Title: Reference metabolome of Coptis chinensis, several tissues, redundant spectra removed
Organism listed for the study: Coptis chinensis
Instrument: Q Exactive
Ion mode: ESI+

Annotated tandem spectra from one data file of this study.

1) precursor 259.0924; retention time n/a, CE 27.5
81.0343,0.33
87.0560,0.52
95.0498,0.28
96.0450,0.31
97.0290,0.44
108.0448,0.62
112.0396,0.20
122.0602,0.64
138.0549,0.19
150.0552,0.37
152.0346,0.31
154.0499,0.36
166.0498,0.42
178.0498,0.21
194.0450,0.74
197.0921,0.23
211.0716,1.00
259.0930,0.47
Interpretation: The ion is C10H15N2O6+. (p = 0.99).
Peak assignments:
81.0343 = C5H5O+ loss of C5H10N2O5
87.0560 = C3H7N2O+ loss of C7H8O5
95.0498 = C6H7O+ loss of C4H8N2O5
96.0450 = C5H6NO+ loss of C5H9NO5
97.0290 = C5H5O2+ loss of C5H10N2O4
108.0448 = C6H6NO+ loss of C4H9NO5
112.0396 = C5H6NO2+ loss of C5H9NO4
122.0602 = C7H8NO+ loss of C3H7NO5
138.0549 = C7H8NO2+ loss of C3H7NO4
150.0552 = C8H8NO2+ loss of C2H7NO4
152.0346 = C7H6NO3+ loss of C3H9NO3
154.0499 = C7H8NO3+ loss of C3H7NO3
166.0498 = C8H8NO3+ loss of C2H7NO3
178.0498 = C9H8NO3+ loss of CH7NO3
194.0450 = C9H8NO4+ loss of CH7NO2
197.0921 = C9H13N2O3+ loss of CH2O3
211.0716 = C9H11N2O4+ loss of CH4O2
259.0930 = precursor

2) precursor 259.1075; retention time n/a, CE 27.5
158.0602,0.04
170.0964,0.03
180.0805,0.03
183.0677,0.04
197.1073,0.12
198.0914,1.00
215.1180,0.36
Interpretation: Ion C14H15N2O3+, likely [M+H]+ of C14H14N2O3; structure open. (p = 0.95).
Peak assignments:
197.1073 = C13H13N2+ loss of CH2O3
198.0914 = C13H12NO+ loss of CH3NO2
215.1180 = C13H15N2O+ loss of CO2
Structure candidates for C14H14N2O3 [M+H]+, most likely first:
0.10 O=C(O)c1nc2ccccc2c(O)c1C1CCCN1
0.90 none of these

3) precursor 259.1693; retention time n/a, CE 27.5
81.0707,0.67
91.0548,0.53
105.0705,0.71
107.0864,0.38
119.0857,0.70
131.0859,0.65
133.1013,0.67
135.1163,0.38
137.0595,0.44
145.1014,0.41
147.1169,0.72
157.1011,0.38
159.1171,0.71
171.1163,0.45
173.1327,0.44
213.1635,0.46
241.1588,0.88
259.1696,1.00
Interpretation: Ion formula probably C17H23O2+. (p = 0.80).
Peak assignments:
81.0707 = C6H9+ loss of C11H14O2
91.0548 = C7H7+ loss of C10H16O2
105.0705 = C8H9+ loss of C9H14O2
107.0864 = C8H11+ loss of C9H12O2
119.0857 = C9H11+ loss of C8H12O2
131.0859 = C10H11+ loss of C7H12O2
133.1013 = C10H13+ loss of C7H10O2
135.1163 = C10H15+ loss of C7H8O2
137.0595 = C8H9O2+ loss of C9H14
145.1014 = C11H13+ loss of C6H10O2
147.1169 = C11H15+ loss of C6H8O2
157.1011 = C12H13+ loss of C5H10O2
159.1171 = C12H15+ loss of C5H8O2
171.1163 = C13H15+ loss of C4H8O2
173.1327 = C13H17+ loss of C4H6O2
213.1635 = C16H21+ loss of CH2O2
241.1588 = C17H21O+ loss of H2O
259.1696 = precursor

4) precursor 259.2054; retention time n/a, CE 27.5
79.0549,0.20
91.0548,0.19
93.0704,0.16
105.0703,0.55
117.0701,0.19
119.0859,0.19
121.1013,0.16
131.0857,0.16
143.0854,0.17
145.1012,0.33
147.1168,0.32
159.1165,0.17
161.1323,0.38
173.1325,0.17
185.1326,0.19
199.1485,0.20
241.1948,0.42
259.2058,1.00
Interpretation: The ion is C18H27O+. (p = 1.00).
Peak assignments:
79.0549 = C6H7+ loss of C12H20O
91.0548 = C7H7+ loss of C11H20O
93.0704 = C7H9+ loss of C11H18O
105.0703 = C8H9+ loss of C10H18O
117.0701 = C9H9+ loss of C9H18O
119.0859 = C9H11+ loss of C9H16O
121.1013 = C9H13+ loss of C9H14O
131.0857 = C10H11+ loss of C8H16O
143.0854 = C11H11+ loss of C7H16O
145.1012 = C11H13+ loss of C7H14O
147.1168 = C11H15+ loss of C7H12O
159.1165 = C12H15+ loss of C6H12O
161.1323 = C12H17+ loss of C6H10O
173.1325 = C13H17+ loss of C5H10O
185.1326 = C14H17+ loss of C4H10O
199.1485 = C15H19+ loss of C3H8O
241.1948 = C18H25+ loss of H2O
259.2058 = precursor

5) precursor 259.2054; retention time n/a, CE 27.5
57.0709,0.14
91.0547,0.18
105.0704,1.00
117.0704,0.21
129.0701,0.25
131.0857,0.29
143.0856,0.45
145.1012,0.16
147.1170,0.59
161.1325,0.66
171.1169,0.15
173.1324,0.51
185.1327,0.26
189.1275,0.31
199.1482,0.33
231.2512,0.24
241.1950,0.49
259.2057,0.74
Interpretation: The ion is C18H27O+. (p = 1.00).
Peak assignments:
57.0709 = C4H9+
91.0547 = C7H7+ loss of C11H20O
105.0704 = C8H9+ loss of C10H18O
117.0704 = C9H9+ loss of C9H18O
129.0701 = C10H9+ loss of C8H18O
131.0857 = C10H11+ loss of C8H16O
143.0856 = C11H11+ loss of C7H16O
145.1012 = C11H13+ loss of C7H14O
147.1170 = C11H15+ loss of C7H12O
161.1325 = C12H17+ loss of C6H10O
171.1169 = C13H15+ loss of C5H12O
173.1324 = C13H17+ loss of C5H10O
185.1327 = C14H17+ loss of C4H10O
189.1275 = C13H17O+ loss of C5H10
199.1482 = C15H19+ loss of C3H8O
241.1950 = C18H25+ loss of H2O
259.2057 = precursor

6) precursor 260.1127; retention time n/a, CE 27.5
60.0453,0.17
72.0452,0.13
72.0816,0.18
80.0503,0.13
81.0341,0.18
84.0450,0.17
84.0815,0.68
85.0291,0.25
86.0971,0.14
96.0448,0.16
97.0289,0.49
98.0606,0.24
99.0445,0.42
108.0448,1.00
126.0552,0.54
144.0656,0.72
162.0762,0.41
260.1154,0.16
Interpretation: The ion is C11H18NO6+. (p = 0.99).
Peak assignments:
60.0453 = C2H6NO+
72.0452 = C3H6NO+ loss of C8H12O5
72.0816 = C4H10N+ loss of C7H8O6
80.0503 = C5H6N+ loss of C6H12O6
81.0341 = C5H5O+ loss of C6H13NO5
84.0450 = C4H6NO+ loss of C7H12O5
84.0815 = C5H10N+ loss of C6H8O6
85.0291 = C4H5O2+ loss of C7H13NO4
86.0971 = C5H12N+ loss of C6H6O6
96.0448 = C5H6NO+ loss of C6H12O5
97.0289 = C5H5O2+ loss of C6H13NO4
98.0606 = C5H8NO+ loss of C6H10O5
99.0445 = C5H7O2+ loss of C6H11NO4
108.0448 = C6H6NO+ loss of C5H12O5
126.0552 = C6H8NO2+ loss of C5H10O4
144.0656 = C6H10NO3+ loss of C5H8O3
162.0762 = C6H12NO4+ loss of C5H6O2
260.1154 = precursor

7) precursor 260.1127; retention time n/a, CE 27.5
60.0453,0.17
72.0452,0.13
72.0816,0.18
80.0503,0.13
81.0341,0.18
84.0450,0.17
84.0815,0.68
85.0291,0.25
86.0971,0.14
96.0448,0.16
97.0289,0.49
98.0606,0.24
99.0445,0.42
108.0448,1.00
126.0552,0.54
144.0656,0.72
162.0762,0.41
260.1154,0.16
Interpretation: The ion is C11H18NO6+. (p = 0.99).
Peak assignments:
60.0453 = C2H6NO+
72.0452 = C3H6NO+ loss of C8H12O5
72.0816 = C4H10N+ loss of C7H8O6
80.0503 = C5H6N+ loss of C6H12O6
81.0341 = C5H5O+ loss of C6H13NO5
84.0450 = C4H6NO+ loss of C7H12O5
84.0815 = C5H10N+ loss of C6H8O6
85.0291 = C4H5O2+ loss of C7H13NO4
86.0971 = C5H12N+ loss of C6H6O6
96.0448 = C5H6NO+ loss of C6H12O5
97.0289 = C5H5O2+ loss of C6H13NO4
98.0606 = C5H8NO+ loss of C6H10O5
99.0445 = C5H7O2+ loss of C6H11NO4
108.0448 = C6H6NO+ loss of C5H12O5
126.0552 = C6H8NO2+ loss of C5H10O4
144.0656 = C6H10NO3+ loss of C5H8O3
162.0762 = C6H12NO4+ loss of C5H6O2
260.1154 = precursor

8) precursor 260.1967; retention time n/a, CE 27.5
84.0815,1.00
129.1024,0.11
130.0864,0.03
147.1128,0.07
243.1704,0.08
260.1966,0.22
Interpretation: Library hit: H-Lys-Leu-OH; C12H25N3O3; [M+H]+; CC(C)CC(NC(=O)C(N)CCCCN)C(=O)O. Stereochemistry is not determined.
Peak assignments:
84.0815 = C5H10N+ loss of C7H16N2O3
129.1024 = C6H13N2O+ loss of C6H13NO2
130.0864 = C6H12NO2+ loss of C6H14N2O
147.1128 = C6H15N2O2+ loss of C6H11NO
243.1704 = C12H23N2O3+ loss of NH3
260.1966 = precursor

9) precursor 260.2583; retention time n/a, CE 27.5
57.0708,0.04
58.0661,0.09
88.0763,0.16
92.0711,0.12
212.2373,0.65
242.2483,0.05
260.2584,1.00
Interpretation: The ion is C15H34NO2+. (p = 1.00).
Peak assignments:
57.0708 = C4H9+
58.0661 = C3H8N+
88.0763 = C4H10NO+ loss of C11H24O
92.0711 = C3H10NO2+ loss of C12H24
212.2373 = C14H30N+ loss of CH4O2
242.2483 = C15H32NO+ loss of H2O
260.2584 = precursor
Structure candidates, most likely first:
0.25 N-(2-hydroxyethyl)-N-methyldodecan-1-amine oxide, CCCCCCCCCCCC[N+](C)([O-])CCO as [M+H]+
0.17 dodecyl-bis(hydroxymethyl)-methylazanium, CCCCCCCCCCCC[N+](C)(CO)CO as [M]+
0.58 none of these

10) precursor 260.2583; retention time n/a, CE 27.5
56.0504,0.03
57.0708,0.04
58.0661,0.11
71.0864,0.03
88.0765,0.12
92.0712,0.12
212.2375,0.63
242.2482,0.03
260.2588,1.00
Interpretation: The ion is C15H34NO2+. (p = 1.00).
Peak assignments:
56.0504 = C3H6N+
57.0708 = C4H9+
58.0661 = C3H8N+
71.0864 = C5H11+ loss of C10H23NO2
88.0765 = C4H10NO+ loss of C11H24O
92.0712 = C3H10NO2+ loss of C12H24
212.2375 = C14H30N+ loss of CH4O2
242.2482 = C15H32NO+ loss of H2O
260.2588 = precursor
Structure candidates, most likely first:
0.25 N-(2-hydroxyethyl)-N-methyldodecan-1-amine oxide, CCCCCCCCCCCC[N+](C)([O-])CCO as [M+H]+
0.17 dodecyl-bis(hydroxymethyl)-methylazanium, CCCCCCCCCCCC[N+](C)(CO)CO as [M]+
0.58 none of these

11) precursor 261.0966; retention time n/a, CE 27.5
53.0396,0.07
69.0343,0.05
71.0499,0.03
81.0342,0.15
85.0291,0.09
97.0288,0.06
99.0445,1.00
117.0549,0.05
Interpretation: Level 3: related to the [M+H]+ ion of 2-methyl-3-[(2S,3R,4S,5S,6R)-3,4,5-trihydroxy-6-(hydroxymethyl)oxan-2-yl]oxypyran-4-one, Cc1occc(=O)c1OC1OC(CO)C(O)C(O)C1O, with -CO (-27.9949 Da). So [M+H]+ of C11H16O7.
Peak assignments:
53.0396 = C4H5+
69.0343 = C4H5O+ loss of C7H12O6
81.0342 = C5H5O+ loss of C6H12O6
85.0291 = C4H5O2+ loss of C7H12O5
97.0288 = C5H5O2+ loss of C6H12O5
99.0445 = C5H7O2+ loss of C6H10O5
117.0549 = C5H9O3+ loss of C6H8O4

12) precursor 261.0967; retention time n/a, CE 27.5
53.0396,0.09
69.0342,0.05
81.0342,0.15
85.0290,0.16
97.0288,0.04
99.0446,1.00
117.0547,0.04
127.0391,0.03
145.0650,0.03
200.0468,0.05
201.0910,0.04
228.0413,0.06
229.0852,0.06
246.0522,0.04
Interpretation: Level 3: related to the [M+H]+ ion of 2-methyl-3-[(2S,3R,4S,5S,6R)-3,4,5-trihydroxy-6-(hydroxymethyl)oxan-2-yl]oxypyran-4-one, Cc1occc(=O)c1OC1OC(CO)C(O)C(O)C1O, with -CO (-27.9949 Da). So [M+H]+ of C11H16O7. Treat the relationship as a lead only.
Peak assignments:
53.0396 = C4H5+
69.0342 = C4H5O+ loss of C7H12O6
81.0342 = C5H5O+ loss of C6H12O6
85.0290 = C4H5O2+ loss of C7H12O5
97.0288 = C5H5O2+ loss of C6H12O5
99.0446 = C5H7O2+ loss of C6H10O5
117.0547 = C5H9O3+ loss of C6H8O4
127.0391 = C6H7O3+ loss of C5H10O4
